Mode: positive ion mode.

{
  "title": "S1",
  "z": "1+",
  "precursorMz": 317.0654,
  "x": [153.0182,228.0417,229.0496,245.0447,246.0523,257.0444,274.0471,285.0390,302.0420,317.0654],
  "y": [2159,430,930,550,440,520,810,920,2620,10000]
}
The ion is C16H13O7+. Class: Flavonoids. Estimated probability 1.00. Energy setting: 27.5.
Annotated peaks: 153.0182 = C7H5O4+; 228.0417 = C13H8O4+•; 229.0496 = C13H9O4+ loss of C3H4O3; 245.0447 = C13H9O5+ loss of C3H4O2; 246.0523 = C13H10O5+•; 257.0444 = C14H9O5+ loss of C2H4O2; 274.0471 = C14H10O6+•; 285.0390 = C15H9O6+ loss of CH4O; 302.0420 = C15H10O7+•; 317.0654 = C16H13O7+ precursor

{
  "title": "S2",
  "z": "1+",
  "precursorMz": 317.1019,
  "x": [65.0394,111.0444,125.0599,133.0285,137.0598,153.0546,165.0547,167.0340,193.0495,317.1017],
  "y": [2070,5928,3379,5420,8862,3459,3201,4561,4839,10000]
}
Ion C17H17O6+, likely [M+H]+ of C17H16O6; structure open. Class: Isoflavonoids. Estimated probability 0.98. Energy setting: 27.5.
Annotated peaks: 65.0394 = C5H5+; 111.0444 = C6H7O2+; 125.0599 = C7H9O2+; 133.0285 = C8H5O2+; 137.0598 = C8H9O2+; 153.0546 = C8H9O3+; 165.0547 = C9H9O3+; 167.0340 = C8H7O4+; 193.0495 = C10H9O4+; 317.1017 = C17H17O6+ precursor

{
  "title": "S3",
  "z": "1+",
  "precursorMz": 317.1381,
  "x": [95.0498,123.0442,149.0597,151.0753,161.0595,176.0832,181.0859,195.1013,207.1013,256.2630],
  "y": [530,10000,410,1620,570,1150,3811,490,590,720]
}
The ion is C18H21O5+. Estimated probability 1.00. Energy setting: 27.5.
Annotated peaks: 95.0498 = C6H7O+; 123.0442 = C7H7O2+; 149.0597 = C9H9O2+; 151.0753 = C9H11O2+; 161.0595 = C10H9O2+; 176.0832 = C11H12O2+•; 181.0859 = C10H13O3+; 195.1013 = C11H15O3+; 207.1013 = C12H15O3+

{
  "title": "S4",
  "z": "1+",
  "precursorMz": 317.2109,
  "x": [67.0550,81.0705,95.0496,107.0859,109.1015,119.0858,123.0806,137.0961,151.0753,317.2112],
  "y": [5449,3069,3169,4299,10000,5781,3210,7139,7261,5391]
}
Ion C20H29O3+, likely [M+H]+ of C20H28O3; structure open. Estimated probability 0.78. Energy setting: 27.5.
Chance of each structure for C20H28O3 [M+H]+: hydroxyretinoate, CC(C=CC1=C(C)C(O)CCC1(C)C)=CC=CC(C)=CC(=O)O, p=0.18; CC(C=CC1=C(C)C(=O)C(O)CC1(C)C)=CC=CC(C)=CCO, p=0.07; CC(C=CC=C(C)C=CC(=O)C1(C)CC(O)CC1(C)C)=CC=O, p=0.05; CC(C=CC=C(C)C=CC12OC1(C)CC(O)CC2(C)C)=CC=O (in silico), p=0.03; something else, p=0.67
Annotated peaks: 67.0550 = C5H7+; 81.0705 = C6H9+; 95.0496 = C6H7O+; 107.0859 = C8H11+; 109.1015 = C8H13+; 119.0858 = C9H11+; 123.0806 = C8H11O+; 137.0961 = C9H13O+; 151.0753 = C9H11O2+; 317.2112 = C20H29O3+ precursor

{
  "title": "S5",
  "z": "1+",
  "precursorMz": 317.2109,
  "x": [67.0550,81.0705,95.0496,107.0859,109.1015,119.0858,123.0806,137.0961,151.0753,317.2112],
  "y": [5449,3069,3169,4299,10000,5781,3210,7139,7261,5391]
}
Ion C20H29O3+, likely [M+H]+ of C20H28O3; structure open. Estimated probability 0.78. Energy setting: 27.5.
Chance of each structure for C20H28O3 [M+H]+: hydroxyretinoate, CC(C=CC1=C(C)C(O)CCC1(C)C)=CC=CC(C)=CC(=O)O, p=0.18; CC(C=CC1=C(C)C(=O)C(O)CC1(C)C)=CC=CC(C)=CCO, p=0.07; CC(C=CC=C(C)C=CC(=O)C1(C)CC(O)CC1(C)C)=CC=O, p=0.05; CC(C=CC=C(C)C=CC12OC1(C)CC(O)CC2(C)C)=CC=O (in silico), p=0.03; something else, p=0.67
Annotated peaks: 67.0550 = C5H7+; 81.0705 = C6H9+; 95.0496 = C6H7O+; 107.0859 = C8H11+; 109.1015 = C8H13+; 119.0858 = C9H11+; 123.0806 = C8H11O+; 137.0961 = C9H13O+; 151.0753 = C9H11O2+; 317.2112 = C20H29O3+ precursor

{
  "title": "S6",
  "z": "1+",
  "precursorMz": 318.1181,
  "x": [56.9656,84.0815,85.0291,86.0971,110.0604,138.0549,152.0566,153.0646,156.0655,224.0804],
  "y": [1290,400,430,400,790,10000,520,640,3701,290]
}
Ion C13H20NO8+, likely [M+H]+ of C13H19NO8; structure open. Class: Organooxygen compounds. Estimated probability 0.95. Energy setting: 27.5.
Chance of each structure for C13H19NO8 [M+H]+: CC1=CC(=O)N(CCOC2OC(CO)C(O)C(O)C2O)C1=O (in silico), p=0.15; something else, p=0.85
Annotated peaks: 84.0815 = C5H10N+; 85.0291 = C4H5O2+; 86.0971 = C5H12N+; 110.0604 = C6H8NO+; 138.0549 = C7H8NO2+; 156.0655 = C7H10NO3+

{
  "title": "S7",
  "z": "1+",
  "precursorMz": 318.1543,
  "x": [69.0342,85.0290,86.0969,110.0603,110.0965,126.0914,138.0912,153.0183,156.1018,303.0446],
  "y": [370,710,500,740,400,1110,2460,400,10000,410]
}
Ion C14H24NO7+, likely [M+H]+ of C14H23NO7; structure open. Estimated probability 0.96. Energy setting: 27.5.
Annotated peaks: 85.0290 = C4H5O2+; 86.0969 = C5H12N+; 110.0603 = C6H8NO+; 110.0965 = C7H12N+; 126.0914 = C7H12NO+; 138.0912 = C8H12NO+; 153.0183 = C7H5O4+; 156.1018 = C8H14NO2+

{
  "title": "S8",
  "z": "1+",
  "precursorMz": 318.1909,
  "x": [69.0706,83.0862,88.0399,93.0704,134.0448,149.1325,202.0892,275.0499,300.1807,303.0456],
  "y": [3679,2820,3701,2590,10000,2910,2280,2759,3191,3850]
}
Ion C15H28NO6+, likely [M+H]+ of C15H27NO6; structure open. Class: Carboxylic acids and derivatives. Estimated probability 0.99. Energy setting: 27.5.
Chance of each structure for C15H27NO6 [M+H]+: 3-hydroxyundecanoyl aspartic acid, CCCCCCCCC(O)CC(=O)NC(CC(=O)O)C(=O)O (in silico), p=0.07; CCCCCCC(O)CCCC(=O)NC(CC(=O)O)C(=O)O (in silico), p=0.04; CC(O)CCCCCCCCC(=O)NC(CC(=O)O)C(=O)O (in silico), p=0.04; something else, p=0.85
Annotated peaks: 69.0706 = C5H9+; 83.0862 = C6H11+; 88.0399 = C3H6NO2+; 93.0704 = C7H9+; 134.0448 = C4H8NO4+; 149.1325 = C11H17+; 300.1807 = C15H26NO5+ loss of H2O

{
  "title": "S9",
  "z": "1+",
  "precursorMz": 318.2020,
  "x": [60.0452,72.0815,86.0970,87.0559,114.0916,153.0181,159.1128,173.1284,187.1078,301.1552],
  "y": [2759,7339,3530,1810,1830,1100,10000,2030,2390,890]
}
Ion C14H28N3O5+, likely [M+H]+ of C14H27N3O5; structure open. Class: Carboxylic acids and derivatives. Estimated probability 0.95. Energy setting: 27.5.
Chance of each structure for C14H27N3O5 [M+H]+: Ser-Val-Leu, CC(C)CC(NC(=O)C(NC(=O)C(N)CO)C(C)C)C(=O)O, p=0.08; Ser-Val-Ile, CCC(C)C(NC(=O)C(NC(=O)C(N)CO)C(C)C)C(=O)O, p=0.05; something else, p=0.87
Annotated peaks: 60.0452 = C2H6NO+; 72.0815 = C4H10N+; 86.0970 = C5H12N+; 87.0559 = C3H7N2O+; 114.0916 = C6H12NO+; 153.0181 = C7H5O4+; 159.1128 = C7H15N2O2+; 173.1284 = C8H17N2O2+; 187.1078 = C8H15N2O3+

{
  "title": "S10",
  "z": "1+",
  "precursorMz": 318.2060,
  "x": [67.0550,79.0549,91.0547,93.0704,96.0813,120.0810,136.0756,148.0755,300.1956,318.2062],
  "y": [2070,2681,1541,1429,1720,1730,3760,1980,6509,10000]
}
The ion is C19H28NO3+. Estimated probability 1.00. Energy setting: 27.5.
Annotated peaks: 67.0550 = C5H7+; 79.0549 = C6H7+; 91.0547 = C7H7+; 93.0704 = C7H9+; 96.0813 = C6H10N+; 120.0810 = C8H10N+; 136.0756 = C8H10NO+; 148.0755 = C9H10NO+; 300.1956 = C19H26NO2+ loss of H2O; 318.2062 = C19H28NO3+ precursor

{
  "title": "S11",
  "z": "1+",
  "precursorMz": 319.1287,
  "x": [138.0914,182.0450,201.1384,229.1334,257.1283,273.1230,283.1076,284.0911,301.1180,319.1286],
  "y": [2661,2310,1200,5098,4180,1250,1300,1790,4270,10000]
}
The ion is C16H19N2O5+. Estimated probability 0.98. Energy setting: 27.5.
Annotated peaks: 138.0914 = C8H12NO+; 182.0450 = C8H8NO4+; 201.1384 = C13H17N2+; 229.1334 = C14H17N2O+ loss of C2H2O4; 257.1283 = C15H17N2O2+ loss of CH2O3; 273.1230 = C15H17N2O3+ loss of CH2O2; 283.1076 = C16H15N2O3+ loss of 2 H2O; 284.0911 = C16H14NO4+ loss of H2O + NH3; 301.1180 = C16H17N2O4+ loss of H2O; 319.1286 = C16H19N2O5+ precursor

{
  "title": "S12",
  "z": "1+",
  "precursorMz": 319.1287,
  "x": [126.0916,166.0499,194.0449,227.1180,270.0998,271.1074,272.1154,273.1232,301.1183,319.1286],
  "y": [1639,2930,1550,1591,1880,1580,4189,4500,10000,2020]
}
Ion C16H19N2O5+, likely [M+H]+ of C16H18N2O5; structure open. Estimated probability 0.76. Energy setting: 27.5.
Annotated peaks: 126.0916 = C7H12NO+; 166.0499 = C8H8NO3+; 194.0449 = C9H8NO4+; 227.1180 = C14H15N2O+ loss of C2H4O4; 270.0998 = C15H14N2O3+•; 271.1074 = C15H15N2O3+ loss of CH4O2; 272.1154 = C15H16N2O3+•; 273.1232 = C15H17N2O3+ loss of CH2O2; 301.1183 = C16H17N2O4+ loss of H2O; 319.1286 = C16H19N2O5+ precursor

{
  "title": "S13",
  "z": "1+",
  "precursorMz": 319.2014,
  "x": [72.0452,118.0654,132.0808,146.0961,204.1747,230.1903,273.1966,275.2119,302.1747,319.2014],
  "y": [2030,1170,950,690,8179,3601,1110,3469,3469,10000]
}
Ion C18H27N2O3+, likely [M+H]+ of C18H26N2O3; structure open. Estimated probability 0.84. Energy setting: 27.5.
Chance of each structure for C18H26N2O3 [M+H]+: CC1CC2CC(NC(=O)C(=O)O)=C3CCCN4CCCC2C34C1, p=0.16; something else, p=0.84
Annotated peaks: 72.0452 = C3H6NO+; 118.0654 = C8H8N+; 132.0808 = C9H10N+; 146.0961 = C10H12N+; 204.1747 = C14H22N+; 230.1903 = C16H24N+ loss of C2H3NO3; 273.1966 = C17H25N2O+ loss of CH2O2; 275.2119 = C17H27N2O+ loss of CO2; 302.1747 = C18H24NO3+ loss of NH3; 319.2014 = C18H27N2O3+ precursor

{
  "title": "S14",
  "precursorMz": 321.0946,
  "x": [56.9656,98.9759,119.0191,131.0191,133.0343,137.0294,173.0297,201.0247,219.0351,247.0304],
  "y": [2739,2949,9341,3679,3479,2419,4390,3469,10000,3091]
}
No annotation. Energy setting: 27.5.

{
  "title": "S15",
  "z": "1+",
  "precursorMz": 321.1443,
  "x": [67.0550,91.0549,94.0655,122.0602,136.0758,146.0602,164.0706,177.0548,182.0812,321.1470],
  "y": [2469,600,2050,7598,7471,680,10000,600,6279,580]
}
The ion is C16H21N2O5+. Estimated probability 0.98. Energy setting: 27.5.
Annotated peaks: 67.0550 = C5H7+; 91.0549 = C7H7+; 94.0655 = C6H8N+; 122.0602 = C7H8NO+; 136.0758 = C8H10NO+; 146.0602 = C9H8NO+; 164.0706 = C9H10NO2+; 177.0548 = C10H9O3+; 182.0812 = C9H12NO3+; 321.1470 = C16H21N2O5+ precursor

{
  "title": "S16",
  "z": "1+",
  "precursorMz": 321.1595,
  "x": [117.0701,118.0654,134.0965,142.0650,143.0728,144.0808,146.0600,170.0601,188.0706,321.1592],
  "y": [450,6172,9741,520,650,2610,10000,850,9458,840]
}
The ion is C20H21N2O2+. Estimated probability 0.99. Energy setting: 27.5.
Annotated peaks: 117.0701 = C9H9+; 118.0654 = C8H8N+; 134.0965 = C9H12N+; 142.0650 = C10H8N+; 144.0808 = C10H10N+; 146.0600 = C9H8NO+; 170.0601 = C11H8NO+; 188.0706 = C11H10NO2+; 321.1592 = C20H21N2O2+ precursor

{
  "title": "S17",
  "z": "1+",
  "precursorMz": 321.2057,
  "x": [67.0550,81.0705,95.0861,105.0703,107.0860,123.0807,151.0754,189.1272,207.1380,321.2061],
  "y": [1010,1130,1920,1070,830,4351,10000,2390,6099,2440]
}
The ion is C19H29O4+. Estimated probability 1.00. Energy setting: 27.5.
Annotated peaks: 67.0550 = C5H7+; 81.0705 = C6H9+; 95.0861 = C7H11+; 105.0703 = C8H9+; 107.0860 = C8H11+; 123.0807 = C8H11O+; 151.0754 = C9H11O2+; 189.1272 = C13H17O+; 207.1380 = C13H19O2+; 321.2061 = C19H29O4+ precursor

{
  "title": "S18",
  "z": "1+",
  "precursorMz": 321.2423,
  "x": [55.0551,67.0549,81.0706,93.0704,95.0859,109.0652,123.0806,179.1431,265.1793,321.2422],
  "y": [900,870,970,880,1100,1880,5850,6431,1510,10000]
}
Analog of FA 18:4; mass difference +44.0262, +C2H4O. 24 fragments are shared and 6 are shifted. So [M+H]+ of C20H32O3. The link is tentative. Energy setting: 27.5.
Annotated peaks: 55.0551 = C4H7+; 67.0549 = C5H7+; 81.0706 = C6H9+; 93.0704 = C7H9+; 95.0859 = C7H11+; 109.0652 = C7H9O+; 123.0806 = C8H11O+; 179.1431 = C12H19O+; 265.1793 = C16H25O3+ loss of C4H8; 321.2422 = C20H33O3+ precursor

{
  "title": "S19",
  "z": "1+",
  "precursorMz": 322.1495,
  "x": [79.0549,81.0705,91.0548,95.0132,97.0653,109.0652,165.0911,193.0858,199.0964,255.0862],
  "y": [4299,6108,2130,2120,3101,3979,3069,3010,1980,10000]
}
Ion C13H24NO8+, likely [M+NH4]+ of C13H20O8; structure open. Estimated probability 0.98. Energy setting: 27.5.
Annotated peaks: 79.0549 = C6H7+; 81.0705 = C6H9+; 91.0548 = C7H7+; 95.0132 = C5H3O2+; 97.0653 = C6H9O+; 109.0652 = C7H9O+; 165.0911 = C10H13O2+; 193.0858 = C11H13O3+; 199.0964 = C10H15O4+; 255.0862 = C12H15O6+ loss of CH9NO2

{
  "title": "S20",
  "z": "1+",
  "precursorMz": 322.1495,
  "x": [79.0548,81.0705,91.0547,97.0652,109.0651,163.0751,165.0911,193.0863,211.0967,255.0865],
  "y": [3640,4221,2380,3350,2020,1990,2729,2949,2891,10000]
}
Ion C13H24NO8+, likely [M+NH4]+ of C13H20O8; structure open. Estimated probability 0.98. Energy setting: 27.5.
Annotated peaks: 79.0548 = C6H7+; 81.0705 = C6H9+; 91.0547 = C7H7+; 97.0652 = C6H9O+; 109.0651 = C7H9O+; 163.0751 = C10H11O2+; 165.0911 = C10H13O2+; 193.0863 = C11H13O3+; 211.0967 = C11H15O4+; 255.0865 = C12H15O6+ loss of CH9NO2

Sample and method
Organism listed for the study: Sesbania cannabina
MS platform: Q Exactive
Title: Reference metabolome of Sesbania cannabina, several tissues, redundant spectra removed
